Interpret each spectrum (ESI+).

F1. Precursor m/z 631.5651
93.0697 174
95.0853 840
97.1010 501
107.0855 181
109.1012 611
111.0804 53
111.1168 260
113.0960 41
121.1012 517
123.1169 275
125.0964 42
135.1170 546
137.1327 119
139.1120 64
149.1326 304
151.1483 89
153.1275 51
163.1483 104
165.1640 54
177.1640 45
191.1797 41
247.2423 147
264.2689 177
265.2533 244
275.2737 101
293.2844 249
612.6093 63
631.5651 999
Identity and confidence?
Main product ions: 135.1170 C10H15+, 121.1012 C9H13+, 109.1012 C8H13+, 95.0853 C7H11+. The ion is C41H75O4+. Observed at 1464 s.

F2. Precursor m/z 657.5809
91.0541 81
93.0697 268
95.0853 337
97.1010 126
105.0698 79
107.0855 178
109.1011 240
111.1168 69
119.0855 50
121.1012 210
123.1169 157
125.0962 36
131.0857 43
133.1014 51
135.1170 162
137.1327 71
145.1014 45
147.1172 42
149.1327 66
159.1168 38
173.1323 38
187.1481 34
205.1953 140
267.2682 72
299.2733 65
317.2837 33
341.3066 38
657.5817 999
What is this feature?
Peaks explained: 109.1011 C8H13+, 95.0853 C7H11+, 93.0697 C7H9+. Likely formula C43H78O5 ([M+H-H2O]+, ion C43H77O4+). Class: Glycerolipids. Observed at 1199 s.

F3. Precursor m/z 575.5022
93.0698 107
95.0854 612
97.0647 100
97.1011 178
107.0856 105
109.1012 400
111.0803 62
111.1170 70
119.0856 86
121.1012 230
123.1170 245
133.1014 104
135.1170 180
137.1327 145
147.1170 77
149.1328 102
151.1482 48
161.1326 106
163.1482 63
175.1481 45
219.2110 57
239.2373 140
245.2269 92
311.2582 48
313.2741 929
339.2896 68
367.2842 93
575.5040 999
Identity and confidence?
Assigned ions: 313.2741 C19H37O3+, 109.1012 C8H13+, 95.0854 C7H11+. The ion is C37H67O4+. Observed at 969 s.

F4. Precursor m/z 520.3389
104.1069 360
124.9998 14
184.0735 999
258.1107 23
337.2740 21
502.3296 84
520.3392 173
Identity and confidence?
Peaks explained: 502.3296 C26H49NO6P+, 184.0735 C5H15NO4P+, 104.1069 C5H14NO+. Level 3: LPC 18:2 | C26H50NO7P | [M+H]+. The chain is known only by its carbons and double bonds. Observed at 422 s.

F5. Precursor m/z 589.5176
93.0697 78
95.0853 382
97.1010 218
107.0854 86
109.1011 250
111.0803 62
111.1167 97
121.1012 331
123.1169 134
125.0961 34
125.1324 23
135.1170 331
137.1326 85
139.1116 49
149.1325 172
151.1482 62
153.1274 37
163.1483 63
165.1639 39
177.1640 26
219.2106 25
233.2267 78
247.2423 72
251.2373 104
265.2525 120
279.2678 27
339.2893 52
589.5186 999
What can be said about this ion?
Assigned ions: 135.1170 C10H15+, 95.0853 C7H11+. The ion is C38H69O4+. Observed at 1383 s.

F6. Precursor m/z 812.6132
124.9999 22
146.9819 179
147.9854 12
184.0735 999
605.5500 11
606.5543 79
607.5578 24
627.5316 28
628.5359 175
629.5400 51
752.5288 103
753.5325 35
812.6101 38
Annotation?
Likely formula C46H86NO8P ([M+H]+, ion C46H87NO8P+). Class: Glycerophospholipids. Observed at 1332 s.

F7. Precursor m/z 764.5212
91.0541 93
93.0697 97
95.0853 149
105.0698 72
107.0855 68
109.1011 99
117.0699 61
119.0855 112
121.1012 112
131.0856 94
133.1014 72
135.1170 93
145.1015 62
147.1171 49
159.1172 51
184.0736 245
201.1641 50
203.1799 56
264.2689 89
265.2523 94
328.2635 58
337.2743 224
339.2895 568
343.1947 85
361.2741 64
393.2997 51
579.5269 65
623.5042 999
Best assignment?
Peaks explained: 623.5042 C41H67O4+, 339.2895 C21H39O3+, 184.0736 C5H15NO4P+. The ion is C43H75NO8P+. Observed at 1097 s.

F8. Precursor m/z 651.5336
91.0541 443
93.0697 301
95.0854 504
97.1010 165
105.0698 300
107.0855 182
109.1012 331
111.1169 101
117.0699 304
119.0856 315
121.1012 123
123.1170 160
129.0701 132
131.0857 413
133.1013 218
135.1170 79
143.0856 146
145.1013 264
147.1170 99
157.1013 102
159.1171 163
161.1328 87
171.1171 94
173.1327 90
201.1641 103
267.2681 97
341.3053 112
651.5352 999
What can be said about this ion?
The ion is C43H71O4+. Observed at 1027 s.

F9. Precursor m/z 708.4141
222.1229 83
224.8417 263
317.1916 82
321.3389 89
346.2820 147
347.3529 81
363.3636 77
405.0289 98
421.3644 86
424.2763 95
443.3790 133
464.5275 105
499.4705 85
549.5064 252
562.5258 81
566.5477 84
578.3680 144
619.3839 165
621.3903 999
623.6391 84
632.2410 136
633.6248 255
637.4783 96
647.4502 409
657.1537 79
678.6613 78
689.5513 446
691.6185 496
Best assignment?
Not annotated. Observed at 754 s.

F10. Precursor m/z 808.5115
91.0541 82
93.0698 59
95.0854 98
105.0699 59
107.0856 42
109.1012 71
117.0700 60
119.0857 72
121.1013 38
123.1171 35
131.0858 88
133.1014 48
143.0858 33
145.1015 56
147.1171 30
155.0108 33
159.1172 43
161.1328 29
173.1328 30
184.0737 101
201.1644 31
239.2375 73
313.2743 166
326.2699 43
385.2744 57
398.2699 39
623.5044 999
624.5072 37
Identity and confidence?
Fragments: 623.5044 C41H67O4+, 313.2743 C19H37O3+, 95.0854 C7H11+. Fragments are those of a phosphatidylserine. Mass fits PS 38:6, C44H74NO10P, as [M+H]+. Observed at 896 s.

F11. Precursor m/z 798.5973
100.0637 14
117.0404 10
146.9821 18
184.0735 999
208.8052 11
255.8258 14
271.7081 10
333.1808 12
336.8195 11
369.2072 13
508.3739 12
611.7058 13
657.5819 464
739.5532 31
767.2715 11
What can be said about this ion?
Main product ions: 657.5819 C43H77O4+, 184.0735 C5H15NO4P+. The ion is C45H85NO8P+. Observed at 1385 s.

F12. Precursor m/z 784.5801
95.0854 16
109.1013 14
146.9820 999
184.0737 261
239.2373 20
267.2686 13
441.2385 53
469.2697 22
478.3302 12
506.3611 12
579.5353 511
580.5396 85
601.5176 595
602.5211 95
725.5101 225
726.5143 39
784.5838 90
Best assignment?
Assigned ions: 725.5101 C39H75NaO8P+, 579.5353 C37H71O4+, 441.2385 C21H39NaO6P+, 146.9820 C2H5NaO4P+. Ion formula probably C42H84NNaO8P+. Observed at 1325 s.

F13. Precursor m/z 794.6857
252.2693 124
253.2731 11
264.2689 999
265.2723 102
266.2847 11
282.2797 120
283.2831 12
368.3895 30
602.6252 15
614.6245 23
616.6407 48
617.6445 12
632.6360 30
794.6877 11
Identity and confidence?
Fragments: 616.6407 C42H82NO+, 282.2797 C18H36NO+, 264.2689 C18H34N+, 252.2693 C17H34N+. Likely formula C48H93NO8 ([M+H-H2O]+, ion C48H92NO7+). Class: Sphingolipids. Observed at 1472 s.

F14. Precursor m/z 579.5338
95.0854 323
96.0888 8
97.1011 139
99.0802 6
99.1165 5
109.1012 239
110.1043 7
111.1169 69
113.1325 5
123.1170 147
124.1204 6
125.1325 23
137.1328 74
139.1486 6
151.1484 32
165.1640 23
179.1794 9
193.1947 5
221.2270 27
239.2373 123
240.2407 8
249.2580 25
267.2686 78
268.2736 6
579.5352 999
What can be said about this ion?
Main product ions: 123.1170 C9H15+, 109.1012 C8H13+, 95.0854 C7H11+. The ion is C37H71O4+. Observed at 1458 s.

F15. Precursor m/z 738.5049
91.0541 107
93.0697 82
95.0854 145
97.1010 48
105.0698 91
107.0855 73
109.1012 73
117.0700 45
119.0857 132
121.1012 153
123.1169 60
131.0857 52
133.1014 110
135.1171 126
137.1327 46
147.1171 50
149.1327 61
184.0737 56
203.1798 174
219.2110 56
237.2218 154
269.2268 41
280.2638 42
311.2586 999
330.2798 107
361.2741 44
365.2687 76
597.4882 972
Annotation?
Peaks explained: 597.4882 C39H65O4+, 311.2586 C19H35O3+, 237.2218 C16H29O+, 203.1798 C15H23+, 121.1012 C9H13+, 95.0854 C7H11+. The ion is C41H73NO8P+. Class: Glycerophospholipids. Observed at 1051 s.

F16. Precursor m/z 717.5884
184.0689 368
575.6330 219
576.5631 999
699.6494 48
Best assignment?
The ion is C40H82N2O6P+. Class: Organic phosphoric acids and derivatives. Observed at 1178 s.

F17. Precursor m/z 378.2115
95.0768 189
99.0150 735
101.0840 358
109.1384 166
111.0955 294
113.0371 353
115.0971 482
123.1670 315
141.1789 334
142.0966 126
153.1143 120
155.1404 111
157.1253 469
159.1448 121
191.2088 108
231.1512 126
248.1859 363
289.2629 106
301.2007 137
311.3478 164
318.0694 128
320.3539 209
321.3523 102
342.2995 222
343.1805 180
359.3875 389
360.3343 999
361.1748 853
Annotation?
Not annotated. Observed at 613 s.

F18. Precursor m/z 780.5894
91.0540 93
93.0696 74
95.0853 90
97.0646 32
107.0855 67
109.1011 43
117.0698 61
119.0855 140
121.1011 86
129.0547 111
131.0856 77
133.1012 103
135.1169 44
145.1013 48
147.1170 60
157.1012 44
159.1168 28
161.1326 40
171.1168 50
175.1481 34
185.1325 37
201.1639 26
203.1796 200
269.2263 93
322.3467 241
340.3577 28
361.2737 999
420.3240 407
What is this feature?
The ion is C45H83NO7P+. Observed at 1393 s.

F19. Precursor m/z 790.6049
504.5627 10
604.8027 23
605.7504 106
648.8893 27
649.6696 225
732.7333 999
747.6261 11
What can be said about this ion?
No annotation. Observed at 1131 s.

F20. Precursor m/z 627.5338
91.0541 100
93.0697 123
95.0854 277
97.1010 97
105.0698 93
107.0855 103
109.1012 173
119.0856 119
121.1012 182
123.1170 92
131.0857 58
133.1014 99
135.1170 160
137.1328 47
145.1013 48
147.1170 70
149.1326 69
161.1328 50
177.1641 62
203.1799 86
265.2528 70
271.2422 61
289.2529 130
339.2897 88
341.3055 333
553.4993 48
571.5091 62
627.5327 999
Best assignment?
Main product ions: 341.3055 C21H41O3+, 289.2529 C20H33O+, 135.1170 C10H15+, 121.1012 C9H13+, 109.1012 C8H13+, 95.0854 C7H11+. Likely formula C41H72O5 ([M+H-H2O]+, ion C41H71O4+). Class: Glycerolipids. Observed at 1383 s.

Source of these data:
Source: Homo sapiens
MS platform: LTQ Orbitrap Velos
This injection: method: lipidomics LC-MS/MS positive mode, LTQ Orbitrap Velos; material: hepatocarcinoma cell line cells; time: 72 h; treatment: Ebola virus infection; extract: chloroform/methanol lipid phase (MPLEx)
Data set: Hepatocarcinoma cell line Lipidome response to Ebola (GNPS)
